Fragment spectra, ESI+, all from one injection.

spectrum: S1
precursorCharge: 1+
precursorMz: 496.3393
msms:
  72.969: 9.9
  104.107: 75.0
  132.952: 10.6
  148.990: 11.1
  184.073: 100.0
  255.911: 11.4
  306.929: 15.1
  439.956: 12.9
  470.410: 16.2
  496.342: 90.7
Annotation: lysophosphatidylcholine; LPC 16:0; C24H50NO7P; [M+H]+. The spectrum gives chain length, not branching or attachment site.
Annotated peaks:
  m/z 104.107 C5H14NO+
  m/z 184.073 C5H15NO4P+
  m/z 496.342 C24H51NO7P+ (precursor)

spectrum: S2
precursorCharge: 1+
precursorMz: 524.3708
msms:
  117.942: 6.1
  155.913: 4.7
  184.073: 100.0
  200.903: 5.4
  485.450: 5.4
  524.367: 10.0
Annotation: Ion formula C26H55NO7P+; adduct and structure open. Likely class: Glycerophospholipids.
Annotated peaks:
  m/z 184.073 C5H15NO4P+
  m/z 524.367 C26H55NO7P+ (precursor)

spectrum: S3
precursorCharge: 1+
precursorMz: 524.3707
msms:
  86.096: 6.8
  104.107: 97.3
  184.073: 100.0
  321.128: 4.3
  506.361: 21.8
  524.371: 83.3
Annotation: Lipid: LPC 18:0 (C26H54NO7P, [M+H]+).
Annotated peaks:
  m/z 86.096 C5H12N+
  m/z 104.107 C5H14NO+
  m/z 184.073 C5H15NO4P+
  m/z 506.361 C26H53NO6P+
  m/z 524.371 C26H55NO7P+ (precursor)

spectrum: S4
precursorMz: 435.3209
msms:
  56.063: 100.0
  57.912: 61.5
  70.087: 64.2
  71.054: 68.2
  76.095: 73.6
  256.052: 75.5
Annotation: No confident match or formula.

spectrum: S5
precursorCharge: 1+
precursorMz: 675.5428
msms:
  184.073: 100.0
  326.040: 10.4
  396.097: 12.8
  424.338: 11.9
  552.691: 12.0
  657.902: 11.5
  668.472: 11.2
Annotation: Fragments are those of a sphingomyelin. Mass fits SM 32:1;O2, C37H75N2O6P, as [M+H]+. Sum composition; the individual chains are not resolved.
Annotated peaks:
  m/z 184.073 C5H15NO4P+

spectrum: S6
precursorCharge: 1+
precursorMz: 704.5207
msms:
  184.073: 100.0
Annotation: Level 3: PC 30:1 | C38H74NO8P | [M+H]+.
Annotated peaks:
  m/z 184.073 C5H15NO4P+

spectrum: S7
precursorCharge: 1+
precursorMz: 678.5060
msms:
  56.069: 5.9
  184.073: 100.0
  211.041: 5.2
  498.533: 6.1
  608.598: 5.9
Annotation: [M+H]+ of PC 28:0, C36H72NO8P (rule-based lipid annotation). Only the total of carbons and double bonds is known.
Annotated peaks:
  m/z 184.073 C5H15NO4P+

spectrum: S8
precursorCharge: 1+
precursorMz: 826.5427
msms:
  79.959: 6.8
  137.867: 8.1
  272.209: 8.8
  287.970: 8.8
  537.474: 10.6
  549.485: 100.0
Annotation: Fragments are those of a phosphatidylinositol. Mass fits PI 32:1, C41H77O13P, as [M+NH4]+. Only the total of carbons and double bonds is known.
Annotated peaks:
  m/z 549.485 C35H65O4+

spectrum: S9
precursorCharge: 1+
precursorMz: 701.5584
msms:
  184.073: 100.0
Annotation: SM 34:2;O2, C39H77N2O6P, [M+H]+; sphingomyelin by its class-specific fragments.
Annotated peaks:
  m/z 184.073 C5H15NO4P+

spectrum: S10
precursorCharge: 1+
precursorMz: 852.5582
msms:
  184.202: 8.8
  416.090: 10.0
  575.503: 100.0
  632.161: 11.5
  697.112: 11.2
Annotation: Level 3: PI 34:2 | C43H79O13P | [M+NH4]+.
Annotated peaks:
  m/z 575.503 C37H67O4+

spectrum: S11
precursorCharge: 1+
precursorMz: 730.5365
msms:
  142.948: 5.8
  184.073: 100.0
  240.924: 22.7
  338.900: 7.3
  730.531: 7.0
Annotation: Level 3: PC 32:2 | C40H76NO8P | [M+H]+. Only the total of carbons and double bonds is known.
Annotated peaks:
  m/z 184.073 C5H15NO4P+
  m/z 730.531 C40H77NO8P+ (precursor)

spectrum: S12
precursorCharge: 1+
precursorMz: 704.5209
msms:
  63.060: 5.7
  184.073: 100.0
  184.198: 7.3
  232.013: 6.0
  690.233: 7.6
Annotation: PC 30:1, C38H74NO8P, [M+H]+; phosphatidylcholine by its class-specific fragments.
Annotated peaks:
  m/z 184.073 C5H15NO4P+

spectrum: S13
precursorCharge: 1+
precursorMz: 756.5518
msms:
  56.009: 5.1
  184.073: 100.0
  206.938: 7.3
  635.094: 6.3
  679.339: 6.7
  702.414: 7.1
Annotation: Fragments are those of a phosphatidylcholine. Mass fits PC 34:3, C42H78NO8P, as [M+H]+. Sum composition; the individual chains are not resolved.
Annotated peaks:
  m/z 184.073 C5H15NO4P+

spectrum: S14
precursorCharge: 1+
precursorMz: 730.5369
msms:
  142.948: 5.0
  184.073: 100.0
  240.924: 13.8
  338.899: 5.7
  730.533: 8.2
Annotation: [M+H]+ of PC 32:2, C40H76NO8P (rule-based lipid annotation). Sum composition; the individual chains are not resolved.
Annotated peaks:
  m/z 184.073 C5H15NO4P+
  m/z 730.533 C40H77NO8P+ (precursor)

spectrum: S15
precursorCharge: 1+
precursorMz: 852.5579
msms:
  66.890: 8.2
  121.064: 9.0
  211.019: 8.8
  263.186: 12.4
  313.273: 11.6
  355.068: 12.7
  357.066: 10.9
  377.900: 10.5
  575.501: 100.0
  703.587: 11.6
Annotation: Lipid: PI 34:2 (C43H79O13P, [M+NH4]+). Sum composition; the individual chains are not resolved.
Annotated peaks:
  m/z 121.064 C8H9O+
  m/z 263.186 C16H25NO2+•
  m/z 313.273 C19H37O3+
  m/z 575.501 C37H67O4+

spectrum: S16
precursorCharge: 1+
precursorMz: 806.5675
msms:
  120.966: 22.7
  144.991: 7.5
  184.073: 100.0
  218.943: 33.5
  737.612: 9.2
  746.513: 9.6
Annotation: phosphatidylcholine; PC 38:6; C46H80NO8P; [M+H]+. Sum composition; the individual chains are not resolved.
Annotated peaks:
  m/z 184.073 C5H15NO4P+

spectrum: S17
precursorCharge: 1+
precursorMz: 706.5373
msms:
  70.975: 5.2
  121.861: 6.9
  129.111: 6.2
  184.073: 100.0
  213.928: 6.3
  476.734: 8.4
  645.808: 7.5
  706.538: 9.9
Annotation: Level 3: PC 30:0 | C38H76NO8P | [M+H]+. Only the total of carbons and double bonds is known.
Annotated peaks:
  m/z 184.073 C5H15NO4P+
  m/z 706.538 C38H77NO8P+ (precursor)

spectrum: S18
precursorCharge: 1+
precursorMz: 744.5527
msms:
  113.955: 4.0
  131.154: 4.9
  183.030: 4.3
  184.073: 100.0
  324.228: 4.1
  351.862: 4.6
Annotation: Ion formula C41H79NO8P+; adduct and structure open. Likely class: Glycerophospholipids.
Annotated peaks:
  m/z 184.073 C5H15NO4P+
  m/z 324.228 C15H35NO4P+

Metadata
Sample origin: Homo sapiens
Instrument: Thermo Q Exactive Orbitrap
Sample metadata: strain: CWR22res; genotype: empty vector control; material: prostate cancer cells; extract: butanol-methanol 1:1; condition: CWR22res_EV; chromatography: Reversed phase; Acquity CSH C18 (100 x 2.1mm, 1.7um)
Dataset: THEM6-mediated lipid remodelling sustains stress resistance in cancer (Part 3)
